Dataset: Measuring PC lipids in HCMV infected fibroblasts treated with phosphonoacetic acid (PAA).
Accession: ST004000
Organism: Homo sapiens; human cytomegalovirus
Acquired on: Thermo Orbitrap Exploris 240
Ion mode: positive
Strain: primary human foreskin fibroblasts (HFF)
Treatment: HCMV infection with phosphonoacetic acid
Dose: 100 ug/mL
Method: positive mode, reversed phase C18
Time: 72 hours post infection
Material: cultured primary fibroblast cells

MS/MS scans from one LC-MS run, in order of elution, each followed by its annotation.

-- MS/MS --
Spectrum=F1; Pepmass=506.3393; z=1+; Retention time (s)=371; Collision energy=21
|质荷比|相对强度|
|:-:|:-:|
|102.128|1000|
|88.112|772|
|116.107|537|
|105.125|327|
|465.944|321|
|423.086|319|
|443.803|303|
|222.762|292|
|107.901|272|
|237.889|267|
Composition C29H49NO4P+; not identified further. This ion alone may not settle the call.

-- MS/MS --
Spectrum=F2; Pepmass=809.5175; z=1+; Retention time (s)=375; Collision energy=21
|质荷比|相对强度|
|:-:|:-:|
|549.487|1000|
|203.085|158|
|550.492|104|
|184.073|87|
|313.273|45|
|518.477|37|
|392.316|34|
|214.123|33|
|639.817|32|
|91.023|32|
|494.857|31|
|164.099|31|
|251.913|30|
C41H78O13P+; most likely C41H77O13P as [M+H]+. No structure assigned. Class: Glycerophospholipids.
Peak assignments: 203.085 C16H11+ | 313.273 C19H37O3+ | 549.487 C35H65O4+

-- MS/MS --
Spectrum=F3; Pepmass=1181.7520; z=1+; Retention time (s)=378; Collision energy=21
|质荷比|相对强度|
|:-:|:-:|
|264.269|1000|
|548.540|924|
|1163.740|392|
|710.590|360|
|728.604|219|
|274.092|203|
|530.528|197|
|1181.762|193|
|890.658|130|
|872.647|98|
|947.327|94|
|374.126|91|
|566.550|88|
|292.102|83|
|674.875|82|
C59H109N2O21+; most likely C59H108N2O21 as [M+H]+. No structure assigned. Class: Sphingolipids.
Peak assignments: 264.269 C18H34N+ | 274.092 C11H16NO7+ | 292.102 C11H18NO8+ | 728.604 C42H82NO8+ | 872.647 C48H90NO12+ | 890.658 C48H92NO13+ | 1163.740 C59H107N2O20+ | 1181.762 precursor
Chance of each structure for C59H108N2O21 [M+H]+: GM3 d18:1/18:0, CCCCCCCCCCCCCC=CC(O)C(COC1OC(CO)C(OC2OC(CO)C(O)C(OC3(C(=O)O)CC(O)C(NC(C)=O)C(C(O)C(O)CO)O3)C2O)C(O)C1O)NC(=O)CCCCCCCCCCCCCCCCC (0.49) | CCCCCCCCCCCCCC=CC(O)C(COC1OC(CO)C(OC2OC(COC3(C(=O)O)CC(O)C(NC(C)=O)C(C(O)C(O)CO)O3)C(O)C(O)C2O)C(O)C1O)NC(=O)CCCCCCCCCCCCCCCCC (0.08) | CCCCCCCCCCCCCC=CC(O)C(COC1OC(CO)C(OC2OC(CO)C(O)C(OC3C(C(=O)O)OC(C(O)C(O)CO)C(NC(C)=O)C3O)C2O)C(O)C1O)NC(=O)CCCCCCCCCCCCCCCCC (0.04) | not listed (0.39)

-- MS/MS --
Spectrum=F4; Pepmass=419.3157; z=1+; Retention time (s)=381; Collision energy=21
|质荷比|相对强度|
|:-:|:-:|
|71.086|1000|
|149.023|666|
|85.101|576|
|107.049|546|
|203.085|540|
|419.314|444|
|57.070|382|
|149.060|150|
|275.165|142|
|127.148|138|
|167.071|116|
C26H43O4+; most likely C26H42O4 as [M+H]+. No structure assigned.
Peak assignments: 57.070 C4H9+ | 71.086 C5H11+ | 85.101 C6H13+ | 107.049 C7H7O+ | 127.148 C9H19+ | 149.023 C8H5O3+ | 149.060 C9H9O2+ | 167.071 C9H11O3+ | 419.314 precursor

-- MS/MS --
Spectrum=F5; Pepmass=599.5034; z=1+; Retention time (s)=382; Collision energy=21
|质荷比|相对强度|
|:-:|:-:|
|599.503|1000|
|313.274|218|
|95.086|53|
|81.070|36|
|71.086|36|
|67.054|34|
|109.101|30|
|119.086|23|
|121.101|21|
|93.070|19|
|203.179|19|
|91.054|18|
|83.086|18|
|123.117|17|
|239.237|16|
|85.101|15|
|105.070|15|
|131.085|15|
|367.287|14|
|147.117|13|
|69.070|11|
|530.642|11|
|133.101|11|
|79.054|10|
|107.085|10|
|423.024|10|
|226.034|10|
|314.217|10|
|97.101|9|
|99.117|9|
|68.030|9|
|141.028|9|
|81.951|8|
Ion formula probably C39H67O4+.
Peak assignments: 67.054 C5H7+ | 69.070 C5H9+ | 71.086 C5H11+ | 79.054 C6H7+ | 81.070 C6H9+ | 83.086 C6H11+ | 85.101 C6H13+ | 91.054 C7H7+ | 93.070 C7H9+ | 95.086 C7H11+ | 97.101 C7H13+ | 99.117 C7H15+ | 105.070 C8H9+ | 107.085 C8H11+ | 109.101 C8H13+ | 119.086 C9H11+ | 121.101 C9H13+ | 123.117 C9H15+ | 131.085 C10H11+ | 133.101 C10H13+ | 147.117 C11H15+ | 203.179 C15H23+ | 239.237 C16H31O+ | 313.274 C19H37O3+ | 599.503 precursor

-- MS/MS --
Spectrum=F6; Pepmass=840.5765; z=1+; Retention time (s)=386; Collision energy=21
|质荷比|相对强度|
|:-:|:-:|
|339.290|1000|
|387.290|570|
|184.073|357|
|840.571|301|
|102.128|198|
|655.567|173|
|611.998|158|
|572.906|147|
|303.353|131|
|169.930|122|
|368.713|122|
Lipid PS 40:4 (C46H82NO10P, [M+H]+); chains and positions are not fixed.
Peak assignments: 102.128 C6H16N+ | 184.073 C5H15NO4P+ | 339.290 C21H39O3+ | 387.290 C25H39O3+ | 655.567 C43H75O4+ | 840.571 precursor

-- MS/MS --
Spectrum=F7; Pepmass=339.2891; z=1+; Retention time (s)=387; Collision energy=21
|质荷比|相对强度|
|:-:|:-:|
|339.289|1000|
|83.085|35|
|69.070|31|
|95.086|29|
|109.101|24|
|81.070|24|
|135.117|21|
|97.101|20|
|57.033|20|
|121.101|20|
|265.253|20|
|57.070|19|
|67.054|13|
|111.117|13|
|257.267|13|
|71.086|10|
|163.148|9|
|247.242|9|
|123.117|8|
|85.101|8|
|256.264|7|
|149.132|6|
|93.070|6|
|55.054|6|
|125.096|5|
Composition C21H39O3+; not identified further. Class: Glycerolipids. May be an in-source fragment.
Peak assignments: 55.054 C4H7+ | 57.033 C3H5O+ | 57.070 C4H9+ | 67.054 C5H7+ | 69.070 C5H9+ | 71.086 C5H11+ | 81.070 C6H9+ | 83.085 C6H11+ | 85.101 C6H13+ | 93.070 C7H9+ | 95.086 C7H11+ | 97.101 C7H13+ | 109.101 C8H13+ | 111.117 C8H15+ | 121.101 C9H13+ | 123.117 C9H15+ | 125.096 C8H13O+ | 135.117 C10H15+ | 149.132 C11H17+ | 163.148 C12H19+ | 247.242 C18H31+ | 265.253 C18H33O+ | 339.289 precursor

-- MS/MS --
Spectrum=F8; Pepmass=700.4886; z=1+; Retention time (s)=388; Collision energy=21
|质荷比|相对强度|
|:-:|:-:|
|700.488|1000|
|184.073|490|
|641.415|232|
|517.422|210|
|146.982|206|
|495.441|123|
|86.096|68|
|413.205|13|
Composition C36H72NNaO8P+; not identified further. Class: Glycerophospholipids.
Peak assignments: 86.096 C5H12N+ | 146.982 C2H5NaO4P+ | 495.441 C31H59O4+ | 517.422 C31H58NaO4+ | 641.415 C33H63NaO8P+ | 700.488 precursor

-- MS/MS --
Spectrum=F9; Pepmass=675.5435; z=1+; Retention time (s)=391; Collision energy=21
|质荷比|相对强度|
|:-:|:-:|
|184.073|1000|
Lipid SM 32:1;O2 (C37H75N2O6P, [M+H]+); chains and positions are not fixed.
Peak assignments: 184.073 C5H15NO4P+

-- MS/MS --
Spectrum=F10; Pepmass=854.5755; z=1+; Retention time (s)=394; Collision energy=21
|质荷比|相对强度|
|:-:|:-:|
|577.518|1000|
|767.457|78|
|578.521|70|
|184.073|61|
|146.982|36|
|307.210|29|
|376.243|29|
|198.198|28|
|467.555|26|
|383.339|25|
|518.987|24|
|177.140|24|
C43H85NO13P+; most likely C43H81O13P as [M+NH4]+. No structure assigned. Class: Glycerophospholipids.
Peak assignments: 184.073 C5H15NO4P+ | 577.518 C37H69O4+

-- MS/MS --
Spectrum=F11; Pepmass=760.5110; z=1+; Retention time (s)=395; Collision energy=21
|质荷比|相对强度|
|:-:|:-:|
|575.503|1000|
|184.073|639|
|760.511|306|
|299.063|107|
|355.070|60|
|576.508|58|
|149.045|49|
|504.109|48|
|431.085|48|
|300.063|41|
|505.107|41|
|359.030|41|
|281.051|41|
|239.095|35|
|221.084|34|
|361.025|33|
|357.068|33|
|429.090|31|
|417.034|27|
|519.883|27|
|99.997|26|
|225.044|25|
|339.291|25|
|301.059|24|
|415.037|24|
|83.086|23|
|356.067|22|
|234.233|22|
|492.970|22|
[M+H]+ of PS 34:2, C40H74NO10P (rule-based lipid annotation).
Peak assignments: 149.045 C5H9O5+ | 575.503 C37H67O4+ | 760.511 precursor

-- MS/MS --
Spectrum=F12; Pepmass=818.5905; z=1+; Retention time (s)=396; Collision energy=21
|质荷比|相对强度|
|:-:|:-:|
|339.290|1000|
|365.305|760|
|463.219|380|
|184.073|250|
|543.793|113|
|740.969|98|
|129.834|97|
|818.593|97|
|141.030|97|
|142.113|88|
Composition C44H85NO10P+; not identified further. Class: Glycerophospholipids.
Peak assignments: 184.073 C5H15NO4P+ | 339.290 C21H39O3+ | 365.305 C23H41O3+ | 818.593 precursor
